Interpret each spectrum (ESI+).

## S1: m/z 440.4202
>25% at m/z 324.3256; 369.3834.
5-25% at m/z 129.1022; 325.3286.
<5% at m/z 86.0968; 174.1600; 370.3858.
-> No confident match or formula. Eluted at 2167 s.

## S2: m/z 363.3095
>25% at m/z 57.0706 [C4H9+]; 71.0862 [C5H11+]; 89.0602.
5-25% at m/z 85.1017 [C6H13+]; 133.0859; 149.0232.
<5% at m/z 69.0708; 73.0652; 86.0970; 97.1017; 107.0706; 128.1433; 151.0962; 157.0890; 170.0961; 172.0755; 174.0916; 177.1122; 195.1226; 251.0466.
-> [M+H]+ of C20H42O5: 3,6,9,12-Tetraoxatetracosan-1-ol, CCCCCCCCCCCCOCCOCCOCCOCCO, or an isomer much like it. Likely class: Organooxygen compounds. Confidence 0.93. Eluted at 2167 s.
Structure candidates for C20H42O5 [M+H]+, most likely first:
3,6,9,12-Tetraoxatetracosan-1-ol, CCCCCCCCCCCCOCCOCCOCCOCCO (44%)
not listed (56%)

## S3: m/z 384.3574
>25% at m/z 129.1022 [C6H13N2O+].
5-25% at m/z 256.2631 [C16H34NO+].
<5% at m/z 130.1059; 238.2527; 268.2635.
-> Ion formula C22H46N3O2+; adduct and structure open. Confidence 0.99. Eluted at 2168 s.

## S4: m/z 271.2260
>25% at m/z 55.0550 [C4H7+]; 57.0706 [C4H9+]; 69.0704 [C5H9+]; 81.0704 [C6H9+]; 83.0860 [C6H11+]; 95.0860 [C7H11+]; 97.1015 [C7H13+]; 109.1013 [C8H13+]; 133.1011 [C10H13+].
5-25% at m/z 67.0548 [C5H7+]; 71.0860 [C5H11+]; 85.1015 [C6H13+]; 93.0700 [C7H9+]; 105.0701 [C8H9+]; 107.0856 [C8H11+]; 111.1172 [C8H15+]; 119.0857 [C9H11+]; 121.1011 [C9H13+]; 123.0803 [C8H11O+]; 123.1171 [C9H15+]; 135.1167 [C10H15+]; 136.0503; 137.0961 [C9H13O+]; 137.1313; 147.1163 [C11H15+]; 151.1115; 161.1326; 217.1965 [C16H25+ (loss of 3 H2O)].
-> Ion formula probably C16H31O3+. Confidence 0.81. Eluted at 2168 s.

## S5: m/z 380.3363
>25% at m/z 57.0706 [C4H9+]; 89.0601; 133.0862.
5-25% at m/z 71.0863 [C5H11+]; 85.1015 [C6H13+]; 170.0965.
<5% at m/z 86.0967; 89.9511; 107.0706; 151.0961; 174.0908; 195.1231 [C8H19O5+]; 341.1204.
-> [M+NH4]+ of C20H42O5: 3,6,9,12-Tetraoxatetracosan-1-ol, CCCCCCCCCCCCOCCOCCOCCOCCO, or an isomer much like it. Likely class: Organooxygen compounds. Confidence 0.98. Eluted at 2170 s.
Structure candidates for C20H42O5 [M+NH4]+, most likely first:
3,6,9,12-Tetraoxatetracosan-1-ol, CCCCCCCCCCCCOCCOCCOCCOCCO (40%)
2-[2-[2-[2-(5-methylundecoxy)ethoxy]ethoxy]ethoxy]ethanol, CCCCCCC(C)CCCCOCCOCCOCCOCCO (5%)
not listed (55%)

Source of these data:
Source given for the study: environmental samples
Study design: MetFish uses in situ chemical derivatization and extraction to profile exo-metabolites in hypersaline samples. Fluids from a hydraulically fractured well were sampled at several time points and derivatized for carbonyl, carboxylic acid or hydroxyl groups.
Method: carboxylic derivatization
Title: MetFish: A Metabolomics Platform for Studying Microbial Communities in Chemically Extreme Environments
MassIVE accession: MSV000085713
